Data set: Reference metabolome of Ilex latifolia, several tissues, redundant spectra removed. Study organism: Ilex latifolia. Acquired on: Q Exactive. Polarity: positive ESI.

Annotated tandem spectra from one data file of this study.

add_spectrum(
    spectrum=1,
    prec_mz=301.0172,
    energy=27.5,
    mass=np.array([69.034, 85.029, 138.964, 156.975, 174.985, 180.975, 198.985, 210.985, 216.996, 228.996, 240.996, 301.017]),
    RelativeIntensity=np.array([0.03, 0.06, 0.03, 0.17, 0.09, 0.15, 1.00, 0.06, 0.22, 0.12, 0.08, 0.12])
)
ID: Not annotated.

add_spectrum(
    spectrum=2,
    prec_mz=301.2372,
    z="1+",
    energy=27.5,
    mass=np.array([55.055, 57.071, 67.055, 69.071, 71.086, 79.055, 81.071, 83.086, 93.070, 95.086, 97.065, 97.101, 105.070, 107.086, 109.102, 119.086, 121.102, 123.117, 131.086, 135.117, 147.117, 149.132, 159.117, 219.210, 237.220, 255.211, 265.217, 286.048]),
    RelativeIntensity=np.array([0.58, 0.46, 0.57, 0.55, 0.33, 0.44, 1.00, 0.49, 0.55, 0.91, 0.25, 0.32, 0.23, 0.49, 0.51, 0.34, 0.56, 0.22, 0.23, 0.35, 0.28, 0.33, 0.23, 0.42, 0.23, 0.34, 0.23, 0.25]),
    label=["C4H7+", "C4H9+", "C5H7+", "C5H9+", "C5H11+", "C6H7+", "C6H9+", "C6H11+", "C7H9+", "C7H11+", "C6H9O+", "C7H13+", "C8H9+", "C8H11+", "C8H13+", "C9H11+", "C9H13+", "C9H15+", "C10H11+", "C10H15+", "C11H15+", "C11H17+", "C12H15+", "C16H27+ (loss of CH6O4)", "", "", "C17H29O2+ (loss of 2 H2O)", ""]
)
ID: Likely formula C17H32O4 ([M+H]+, ion C17H33O4+).

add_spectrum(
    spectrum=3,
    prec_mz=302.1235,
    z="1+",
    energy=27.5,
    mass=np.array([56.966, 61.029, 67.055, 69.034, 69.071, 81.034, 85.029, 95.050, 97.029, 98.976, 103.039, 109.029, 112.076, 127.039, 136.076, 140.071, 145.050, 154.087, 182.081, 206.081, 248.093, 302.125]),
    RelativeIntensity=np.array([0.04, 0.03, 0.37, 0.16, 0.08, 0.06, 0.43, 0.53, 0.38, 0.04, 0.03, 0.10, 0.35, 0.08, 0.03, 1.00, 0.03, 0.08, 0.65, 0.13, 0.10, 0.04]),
    label=["", "", "C5H7+", "C4H5O+", "C5H9+", "C5H5O+", "C4H5O2+", "C6H7O+", "C5H5O2+", "", "", "C6H5O2+", "C6H10NO+", "C6H7O3+", "", "C7H10NO2+", "", "C8H12NO2+", "C9H12NO3+", "C11H12NO3+ (loss of C2H8O4)", "C13H14NO4+ (loss of 3 H2O)", "C13H20NO7+ precursor"]
)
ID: The ion is C13H20NO7+.

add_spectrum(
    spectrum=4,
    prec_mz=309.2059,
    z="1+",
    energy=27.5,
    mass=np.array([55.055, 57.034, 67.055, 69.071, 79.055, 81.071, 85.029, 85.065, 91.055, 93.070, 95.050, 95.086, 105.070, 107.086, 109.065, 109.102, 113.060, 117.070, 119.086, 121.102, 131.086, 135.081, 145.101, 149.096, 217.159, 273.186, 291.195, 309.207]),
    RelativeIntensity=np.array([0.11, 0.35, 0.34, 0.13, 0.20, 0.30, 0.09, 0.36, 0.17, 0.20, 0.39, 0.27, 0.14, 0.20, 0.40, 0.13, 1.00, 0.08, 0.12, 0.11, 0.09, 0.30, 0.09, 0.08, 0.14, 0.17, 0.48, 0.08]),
    label=["C4H7+", "C3H5O+", "C5H7+", "C5H9+", "C6H7+", "C6H9+", "C4H5O2+", "C5H9O+", "C7H7+", "C7H9+", "C6H7O+", "C7H11+", "C8H9+", "C8H11+", "C7H9O+", "C8H13+", "C6H9O2+", "C9H9+", "C9H11+", "C9H13+", "C10H11+", "C9H11O+", "C11H13+", "C10H13O+", "C15H21O+ (loss of C3H8O3)", "C18H25O2+ (loss of 2 H2O)", "C18H27O3+ (loss of H2O)", "C18H29O4+ precursor"]
)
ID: The ion is C18H29O4+.
Candidates for C18H28O4 [M+H]+, with the chance of each: 9-L1-PhytoP (LMFA02030005), CCC1=C(C=CC(O)CCCCCCCC(=O)O)CCC1=O 0.11 | something else 0.89

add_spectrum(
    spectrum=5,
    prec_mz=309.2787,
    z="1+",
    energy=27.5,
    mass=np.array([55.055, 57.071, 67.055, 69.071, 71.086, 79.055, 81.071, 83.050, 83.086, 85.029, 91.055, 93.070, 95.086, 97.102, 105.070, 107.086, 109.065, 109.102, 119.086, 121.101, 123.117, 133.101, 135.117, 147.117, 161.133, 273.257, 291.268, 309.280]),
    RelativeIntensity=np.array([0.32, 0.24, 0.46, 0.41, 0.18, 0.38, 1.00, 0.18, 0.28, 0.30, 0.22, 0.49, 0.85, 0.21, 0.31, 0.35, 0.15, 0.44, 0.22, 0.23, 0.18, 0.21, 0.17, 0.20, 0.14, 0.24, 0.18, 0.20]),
    label=["C4H7+", "C4H9+", "C5H7+", "C5H9+", "C5H11+", "C6H7+", "C6H9+", "C5H7O+", "C6H11+", "C4H5O2+", "C7H7+", "C7H9+", "C7H11+", "C7H13+", "C8H9+", "C8H11+", "C7H9O+", "C8H13+", "C9H11+", "C9H13+", "C9H15+", "C10H13+", "C10H15+", "C11H15+", "C12H17+", "C20H33+ (loss of 2 H2O)", "C20H35O+ (loss of H2O)", "C20H37O2+ precursor"]
)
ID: The ion is C20H37O2+. Class: Fatty Acyls.

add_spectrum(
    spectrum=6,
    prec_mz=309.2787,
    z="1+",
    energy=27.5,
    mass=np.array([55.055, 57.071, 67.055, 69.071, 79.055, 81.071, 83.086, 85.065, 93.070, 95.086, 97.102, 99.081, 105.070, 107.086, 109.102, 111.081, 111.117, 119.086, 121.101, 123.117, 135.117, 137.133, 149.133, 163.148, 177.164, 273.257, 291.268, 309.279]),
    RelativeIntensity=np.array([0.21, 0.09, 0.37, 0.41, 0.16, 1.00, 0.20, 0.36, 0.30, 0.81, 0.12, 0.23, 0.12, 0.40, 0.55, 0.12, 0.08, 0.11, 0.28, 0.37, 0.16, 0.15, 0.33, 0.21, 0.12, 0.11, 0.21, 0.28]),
    label=["C4H7+", "C4H9+", "C5H7+", "C5H9+", "C6H7+", "C6H9+", "C6H11+", "C5H9O+", "C7H9+", "C7H11+", "C7H13+", "C6H11O+", "C8H9+", "C8H11+", "C8H13+", "C7H11O+", "C8H15+", "C9H11+", "C9H13+", "C9H15+", "C10H15+", "C10H17+", "C11H17+", "C12H19+", "C13H21+", "", "C20H35O+ (loss of H2O)", "C20H37O2+ precursor"]
)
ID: The ion is C20H37O2+. Class: Fatty Acyls.

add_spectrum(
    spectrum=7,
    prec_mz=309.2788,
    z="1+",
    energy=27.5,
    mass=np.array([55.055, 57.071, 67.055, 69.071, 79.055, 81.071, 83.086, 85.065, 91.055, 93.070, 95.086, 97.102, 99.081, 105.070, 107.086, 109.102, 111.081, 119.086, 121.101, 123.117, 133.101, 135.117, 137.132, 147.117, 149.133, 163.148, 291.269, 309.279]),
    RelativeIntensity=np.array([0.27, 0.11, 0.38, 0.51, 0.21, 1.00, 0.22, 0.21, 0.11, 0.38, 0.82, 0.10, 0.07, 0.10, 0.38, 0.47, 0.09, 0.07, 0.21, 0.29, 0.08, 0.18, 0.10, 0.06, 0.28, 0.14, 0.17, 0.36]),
    label=["C4H7+", "C4H9+", "C5H7+", "C5H9+", "C6H7+", "C6H9+", "C6H11+", "C5H9O+", "C7H7+", "C7H9+", "C7H11+", "C7H13+", "C6H11O+", "C8H9+", "C8H11+", "C8H13+", "C7H11O+", "C9H11+", "C9H13+", "C9H15+", "C10H13+", "C10H15+", "C10H17+", "C11H15+", "C11H17+", "C12H19+", "C20H35O+ (loss of H2O)", "C20H37O2+ precursor"]
)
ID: The ion is C20H37O2+. Class: Fatty Acyls.

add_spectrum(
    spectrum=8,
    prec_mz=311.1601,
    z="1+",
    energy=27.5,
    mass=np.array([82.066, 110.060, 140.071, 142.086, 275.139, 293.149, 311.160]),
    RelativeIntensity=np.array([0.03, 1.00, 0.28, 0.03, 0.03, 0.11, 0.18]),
    label=["", "C6H8NO+", "C7H10NO2+", "", "", "C15H21N2O4+ (loss of H2O)", "C15H23N2O5+ precursor"]
)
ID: The ion is C15H23N2O5+.

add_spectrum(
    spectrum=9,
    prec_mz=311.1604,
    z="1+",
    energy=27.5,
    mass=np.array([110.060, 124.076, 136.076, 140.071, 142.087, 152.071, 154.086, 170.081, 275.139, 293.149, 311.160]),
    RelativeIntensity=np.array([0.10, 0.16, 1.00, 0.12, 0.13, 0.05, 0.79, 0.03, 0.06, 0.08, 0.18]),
    label=["C6H8NO+", "C7H10NO+", "C8H10NO+", "C7H10NO2+", "C7H12NO2+", "C8H10NO2+", "C8H12NO2+", "", "C15H19N2O3+ (loss of 2 H2O)", "C15H21N2O4+ (loss of H2O)", "C15H23N2O5+ precursor"]
)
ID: Likely formula C15H22N2O5 ([M+H]+, ion C15H23N2O5+).

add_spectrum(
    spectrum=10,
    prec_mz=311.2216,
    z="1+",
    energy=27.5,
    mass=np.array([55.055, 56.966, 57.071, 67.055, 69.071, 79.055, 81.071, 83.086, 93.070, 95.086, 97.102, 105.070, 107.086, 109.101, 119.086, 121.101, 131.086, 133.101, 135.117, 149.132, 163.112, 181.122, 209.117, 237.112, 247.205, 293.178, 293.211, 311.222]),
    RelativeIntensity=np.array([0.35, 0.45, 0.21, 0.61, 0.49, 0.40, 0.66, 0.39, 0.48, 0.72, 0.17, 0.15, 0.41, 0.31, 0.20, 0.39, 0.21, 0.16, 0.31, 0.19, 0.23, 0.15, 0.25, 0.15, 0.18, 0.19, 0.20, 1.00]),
    label=["C4H7+", "", "C4H9+", "C5H7+", "C5H9+", "C6H7+", "C6H9+", "C6H11+", "C7H9+", "C7H11+", "C7H13+", "C8H9+", "C8H11+", "C8H13+", "C9H11+", "C9H13+", "C10H11+", "C10H13+", "C10H15+", "C11H17+", "C11H15O+", "C11H17O2+", "C12H17O3+", "", "", "", "C18H29O3+ (loss of H2O)", "C18H31O4+ precursor"]
)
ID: The ion is C18H31O4+.
Candidates for C18H30O4 [M+H]+, with the chance of each: Sterebin A, CC(=O)C=CC1C(C)(O)C(O)C(O)C2C(C)(C)CCCC21C 0.23 | something else 0.77

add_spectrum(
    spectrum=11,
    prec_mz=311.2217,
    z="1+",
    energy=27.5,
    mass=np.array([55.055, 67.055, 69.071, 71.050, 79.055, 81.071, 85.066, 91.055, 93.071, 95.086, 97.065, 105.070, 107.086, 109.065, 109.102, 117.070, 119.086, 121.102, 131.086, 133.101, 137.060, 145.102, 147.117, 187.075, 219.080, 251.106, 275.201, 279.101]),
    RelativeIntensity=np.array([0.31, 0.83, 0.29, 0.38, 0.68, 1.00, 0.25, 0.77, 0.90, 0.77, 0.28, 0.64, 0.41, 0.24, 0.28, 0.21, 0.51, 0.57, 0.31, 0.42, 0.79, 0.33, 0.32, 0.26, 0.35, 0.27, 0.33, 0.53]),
    label=["C4H7+", "C5H7+", "C5H9+", "C4H7O+", "C6H7+", "C6H9+", "C5H9O+", "C7H7+", "C7H9+", "C7H11+", "C6H9O+", "C8H9+", "C8H11+", "C7H9O+", "C8H13+", "C9H9+", "C9H11+", "C9H13+", "C10H11+", "C10H13+", "C8H9O2+", "C11H13+", "C11H15+", "", "", "", "C18H27O2+ (loss of 2 H2O)", ""]
)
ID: The ion is C18H31O4+.
Candidates for C18H30O4 [M+H]+, with the chance of each: Sterebin A, CC(=O)C=CC1C(C)(O)C(O)C(O)C2C(C)(C)CCCC21C 0.23 | something else 0.77

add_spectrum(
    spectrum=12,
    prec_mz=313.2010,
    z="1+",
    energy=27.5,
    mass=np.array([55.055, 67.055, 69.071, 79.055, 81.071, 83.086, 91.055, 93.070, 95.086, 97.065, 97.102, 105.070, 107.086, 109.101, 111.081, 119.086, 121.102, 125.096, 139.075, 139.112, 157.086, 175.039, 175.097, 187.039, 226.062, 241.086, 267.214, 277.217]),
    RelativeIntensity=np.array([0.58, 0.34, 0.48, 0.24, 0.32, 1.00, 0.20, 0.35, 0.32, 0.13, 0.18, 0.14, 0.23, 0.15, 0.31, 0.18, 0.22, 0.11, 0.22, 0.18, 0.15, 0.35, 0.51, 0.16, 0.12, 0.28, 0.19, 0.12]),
    label=["C4H7+", "C5H7+", "C5H9+", "C6H7+", "C6H9+", "C6H11+", "C7H7+", "C7H9+", "C7H11+", "C6H9O+", "C7H13+", "C8H9+", "C8H11+", "C8H13+", "C7H11O+", "C9H11+", "C9H13+", "C8H13O+", "C8H11O2+", "C9H15O+", "C8H13O3+", "", "C8H15O4+", "", "", "", "", ""]
)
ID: The ion is C17H29O5+.

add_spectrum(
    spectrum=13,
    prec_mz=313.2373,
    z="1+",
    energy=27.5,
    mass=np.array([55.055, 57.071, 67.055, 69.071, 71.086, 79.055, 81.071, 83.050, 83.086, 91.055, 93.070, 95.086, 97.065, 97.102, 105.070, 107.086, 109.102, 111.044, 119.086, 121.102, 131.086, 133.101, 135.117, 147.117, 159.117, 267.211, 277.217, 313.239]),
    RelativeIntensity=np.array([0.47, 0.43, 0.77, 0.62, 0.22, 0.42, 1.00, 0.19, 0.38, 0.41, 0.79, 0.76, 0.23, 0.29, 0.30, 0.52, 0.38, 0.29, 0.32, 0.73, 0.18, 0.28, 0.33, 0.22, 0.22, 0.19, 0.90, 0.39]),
    label=["C4H7+", "C4H9+", "C5H7+", "C5H9+", "C5H11+", "C6H7+", "C6H9+", "C5H7O+", "C6H11+", "C7H7+", "C7H9+", "C7H11+", "C6H9O+", "C7H13+", "C8H9+", "C8H11+", "C8H13+", "C6H7O2+", "C9H11+", "C9H13+", "C10H11+", "C10H13+", "C10H15+", "C11H15+", "C12H15+", "", "C18H29O2+ (loss of 2 H2O)", "C18H33O4+ precursor"]
)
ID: The ion is C18H33O4+.

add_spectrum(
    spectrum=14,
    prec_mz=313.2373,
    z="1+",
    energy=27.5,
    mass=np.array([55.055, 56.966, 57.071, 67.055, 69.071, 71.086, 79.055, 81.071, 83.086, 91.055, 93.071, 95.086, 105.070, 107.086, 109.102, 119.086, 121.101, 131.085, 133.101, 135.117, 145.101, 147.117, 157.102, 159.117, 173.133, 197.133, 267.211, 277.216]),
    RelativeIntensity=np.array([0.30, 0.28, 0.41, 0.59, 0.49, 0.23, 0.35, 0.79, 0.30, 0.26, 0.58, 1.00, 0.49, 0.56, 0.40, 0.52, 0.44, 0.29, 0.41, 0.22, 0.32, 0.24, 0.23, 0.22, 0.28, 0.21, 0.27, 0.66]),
    label=["C4H7+", "", "C4H9+", "C5H7+", "C5H9+", "C5H11+", "C6H7+", "C6H9+", "C6H11+", "C7H7+", "C7H9+", "C7H11+", "C8H9+", "C8H11+", "C8H13+", "C9H11+", "C9H13+", "C10H11+", "C10H13+", "C10H15+", "C11H13+", "C11H15+", "C12H13+", "C12H15+", "", "C15H17+", "", "C18H29O2+ (loss of 2 H2O)"]
)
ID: The ion is C18H33O4+.

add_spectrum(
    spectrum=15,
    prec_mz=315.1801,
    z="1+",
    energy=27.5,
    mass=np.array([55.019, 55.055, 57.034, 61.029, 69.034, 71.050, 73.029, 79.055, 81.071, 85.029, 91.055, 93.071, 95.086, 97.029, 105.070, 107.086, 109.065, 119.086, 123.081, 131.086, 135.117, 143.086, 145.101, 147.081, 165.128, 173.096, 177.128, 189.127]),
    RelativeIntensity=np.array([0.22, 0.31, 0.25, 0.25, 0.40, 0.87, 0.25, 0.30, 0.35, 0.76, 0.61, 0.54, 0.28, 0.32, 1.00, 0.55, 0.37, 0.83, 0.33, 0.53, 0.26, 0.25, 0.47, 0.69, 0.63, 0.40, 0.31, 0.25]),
    label=["C3H3O+", "C4H7+", "C3H5O+", "C2H5O2+", "C4H5O+", "C4H7O+", "C3H5O2+", "C6H7+", "C6H9+", "C4H5O2+", "C7H7+", "C7H9+", "C7H11+", "C5H5O2+", "C8H9+", "C8H11+", "C7H9O+", "C9H11+", "C8H11O+", "C10H11+", "C10H15+", "C11H11+", "C11H13+", "C10H11O+", "C11H17O+", "C12H13O+", "C12H17O+", "C13H17O+"]
)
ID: The ion is C16H27O6+.

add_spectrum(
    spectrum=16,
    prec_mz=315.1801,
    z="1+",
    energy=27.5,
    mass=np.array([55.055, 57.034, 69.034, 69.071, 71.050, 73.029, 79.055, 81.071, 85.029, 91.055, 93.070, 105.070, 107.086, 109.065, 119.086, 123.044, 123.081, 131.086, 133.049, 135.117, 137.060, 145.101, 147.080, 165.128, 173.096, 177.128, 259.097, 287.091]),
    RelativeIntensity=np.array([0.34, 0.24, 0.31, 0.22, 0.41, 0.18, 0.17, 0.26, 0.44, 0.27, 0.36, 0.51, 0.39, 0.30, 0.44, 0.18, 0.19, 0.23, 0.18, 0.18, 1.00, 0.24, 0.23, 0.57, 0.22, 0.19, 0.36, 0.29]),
    label=["C4H7+", "C3H5O+", "C4H5O+", "C5H9+", "C4H7O+", "C3H5O2+", "C6H7+", "C6H9+", "C4H5O2+", "C7H7+", "C7H9+", "C8H9+", "C8H11+", "C7H9O+", "C9H11+", "C7H7O2+", "C8H11O+", "C10H11+", "C5H9O4+", "C10H15+", "C8H9O2+", "C11H13+", "C10H11O+", "C11H17O+", "C12H13O+", "C12H17O+", "", ""]
)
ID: The ion is C16H27O6+.

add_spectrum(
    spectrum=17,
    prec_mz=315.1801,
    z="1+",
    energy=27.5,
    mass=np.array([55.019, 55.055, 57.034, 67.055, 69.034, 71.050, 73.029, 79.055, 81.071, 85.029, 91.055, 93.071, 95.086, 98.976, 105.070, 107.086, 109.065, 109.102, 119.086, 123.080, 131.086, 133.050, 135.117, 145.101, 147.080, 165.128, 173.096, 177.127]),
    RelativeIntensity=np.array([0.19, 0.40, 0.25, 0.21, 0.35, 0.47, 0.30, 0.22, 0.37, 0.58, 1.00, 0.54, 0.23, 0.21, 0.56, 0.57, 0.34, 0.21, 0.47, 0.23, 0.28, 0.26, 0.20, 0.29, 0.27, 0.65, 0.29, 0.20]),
    label=["C3H3O+", "C4H7+", "C3H5O+", "C5H7+", "C4H5O+", "C4H7O+", "C3H5O2+", "C6H7+", "C6H9+", "C4H5O2+", "C7H7+", "C7H9+", "C7H11+", "", "C8H9+", "C8H11+", "C7H9O+", "C8H13+", "C9H11+", "C8H11O+", "C10H11+", "C5H9O4+", "C10H15+", "C11H13+", "C10H11O+", "C11H17O+", "C12H13O+", "C12H17O+"]
)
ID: The ion is C16H27O6+. Class: Prenol lipids.

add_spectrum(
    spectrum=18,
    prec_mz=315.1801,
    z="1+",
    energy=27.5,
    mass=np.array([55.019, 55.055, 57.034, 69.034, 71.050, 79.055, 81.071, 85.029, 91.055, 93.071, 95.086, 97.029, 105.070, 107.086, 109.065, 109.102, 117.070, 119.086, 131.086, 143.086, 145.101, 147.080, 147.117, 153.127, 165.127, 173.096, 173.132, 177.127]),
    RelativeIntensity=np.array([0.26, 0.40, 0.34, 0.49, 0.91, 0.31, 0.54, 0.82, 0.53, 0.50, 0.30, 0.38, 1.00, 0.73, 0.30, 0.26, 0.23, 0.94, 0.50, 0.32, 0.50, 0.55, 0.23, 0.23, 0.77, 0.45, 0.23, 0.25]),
    label=["C3H3O+", "C4H7+", "C3H5O+", "C4H5O+", "C4H7O+", "C6H7+", "C6H9+", "C4H5O2+", "C7H7+", "C7H9+", "C7H11+", "C5H5O2+", "C8H9+", "C8H11+", "C7H9O+", "C8H13+", "C9H9+", "C9H11+", "C10H11+", "C11H11+", "C11H13+", "C10H11O+", "C11H15+", "C10H17O+", "C11H17O+", "C12H13O+", "C13H17+", "C12H17O+"]
)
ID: The ion is C16H27O6+.

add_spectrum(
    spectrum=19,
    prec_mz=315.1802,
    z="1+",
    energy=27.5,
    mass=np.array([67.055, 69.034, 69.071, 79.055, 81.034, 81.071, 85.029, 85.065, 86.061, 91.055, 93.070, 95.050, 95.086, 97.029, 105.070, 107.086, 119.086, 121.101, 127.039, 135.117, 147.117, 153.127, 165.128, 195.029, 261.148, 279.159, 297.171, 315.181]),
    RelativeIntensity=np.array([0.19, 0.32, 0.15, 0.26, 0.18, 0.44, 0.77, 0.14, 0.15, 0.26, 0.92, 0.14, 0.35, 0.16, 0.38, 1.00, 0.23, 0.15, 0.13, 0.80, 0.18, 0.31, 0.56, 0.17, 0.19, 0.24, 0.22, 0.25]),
    label=["C5H7+", "C4H5O+", "C5H9+", "C6H7+", "C5H5O+", "C6H9+", "C4H5O2+", "C5H9O+", "", "C7H7+", "C7H9+", "C6H7O+", "C7H11+", "C5H5O2+", "C8H9+", "C8H11+", "C9H11+", "C9H13+", "C6H7O3+", "C10H15+", "C11H15+", "C10H17O+", "C11H17O+", "", "C16H21O3+ (loss of 3 H2O)", "C16H23O4+ (loss of 2 H2O)", "C16H25O5+ (loss of H2O)", "C16H27O6+ precursor"]
)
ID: The ion is C16H27O6+.

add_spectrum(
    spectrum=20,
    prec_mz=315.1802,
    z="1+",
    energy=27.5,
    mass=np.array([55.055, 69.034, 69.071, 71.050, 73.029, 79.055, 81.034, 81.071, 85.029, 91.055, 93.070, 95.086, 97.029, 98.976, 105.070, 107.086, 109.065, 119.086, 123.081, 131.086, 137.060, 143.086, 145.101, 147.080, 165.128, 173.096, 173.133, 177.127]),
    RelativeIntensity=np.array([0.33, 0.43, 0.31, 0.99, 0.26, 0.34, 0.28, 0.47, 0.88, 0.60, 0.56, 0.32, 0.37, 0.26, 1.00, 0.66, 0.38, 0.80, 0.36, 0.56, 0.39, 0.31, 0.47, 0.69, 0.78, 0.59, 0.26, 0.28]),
    label=["C4H7+", "C4H5O+", "C5H9+", "C4H7O+", "C3H5O2+", "C6H7+", "C5H5O+", "C6H9+", "C4H5O2+", "C7H7+", "C7H9+", "C7H11+", "C5H5O2+", "", "C8H9+", "C8H11+", "C7H9O+", "C9H11+", "C8H11O+", "C10H11+", "C8H9O2+", "C11H11+", "C11H13+", "C10H11O+", "C11H17O+", "C12H13O+", "C13H17+", "C12H17O+"]
)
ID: The ion is C16H27O6+.

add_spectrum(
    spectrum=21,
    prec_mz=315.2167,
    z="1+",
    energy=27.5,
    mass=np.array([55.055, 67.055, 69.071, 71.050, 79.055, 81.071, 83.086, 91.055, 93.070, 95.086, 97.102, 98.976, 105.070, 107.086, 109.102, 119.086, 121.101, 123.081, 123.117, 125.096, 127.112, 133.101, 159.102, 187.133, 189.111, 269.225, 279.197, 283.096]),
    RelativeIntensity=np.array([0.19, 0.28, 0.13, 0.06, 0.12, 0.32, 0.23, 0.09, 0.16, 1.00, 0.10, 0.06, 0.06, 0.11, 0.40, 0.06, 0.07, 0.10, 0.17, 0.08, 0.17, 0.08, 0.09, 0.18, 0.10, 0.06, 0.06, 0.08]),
    label=["C4H7+", "C5H7+", "C5H9+", "C4H7O+", "C6H7+", "C6H9+", "C6H11+", "C7H7+", "C7H9+", "C7H11+", "C7H13+", "", "C8H9+", "C8H11+", "C8H13+", "C9H11+", "C9H13+", "C8H11O+", "C9H15+", "C8H13O+", "C8H15O+", "C10H13+", "C8H15O3+", "C10H19O3+", "", "", "C17H27O3+ (loss of 2 H2O)", ""]
)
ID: The ion is C17H31O5+.

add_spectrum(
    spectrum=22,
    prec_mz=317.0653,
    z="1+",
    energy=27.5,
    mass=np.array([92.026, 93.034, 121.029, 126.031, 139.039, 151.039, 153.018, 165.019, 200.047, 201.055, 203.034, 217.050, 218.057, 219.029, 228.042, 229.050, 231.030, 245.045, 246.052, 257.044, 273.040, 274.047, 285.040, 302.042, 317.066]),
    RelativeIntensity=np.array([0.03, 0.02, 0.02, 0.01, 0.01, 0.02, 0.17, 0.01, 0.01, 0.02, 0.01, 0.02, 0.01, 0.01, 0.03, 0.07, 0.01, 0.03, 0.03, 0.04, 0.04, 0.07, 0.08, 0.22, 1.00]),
    label=["C6H4O+•", "C6H5O+", "C7H5O2+", "", "C7H7O3+", "C8H7O3+", "C7H5O4+", "C8H5O4+", "", "C12H9O3+", "C11H7O4+", "C12H9O4+", "", "C11H7O5+ (loss of C5H6O2)", "C13H8O4+•", "C13H9O4+ (loss of C3H4O3)", "C12H7O5+ (loss of C4H6O2)", "C13H9O5+ (loss of C3H4O2)", "C13H10O5+•", "C14H9O5+ (loss of C2H4O2)", "C14H9O6+ (loss of C2H4O)", "C14H10O6+•", "C15H9O6+ (loss of CH4O)", "C15H10O7+•", "C16H13O7+ precursor"]
)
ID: The ion is C16H13O7+. Class: Flavonoids.
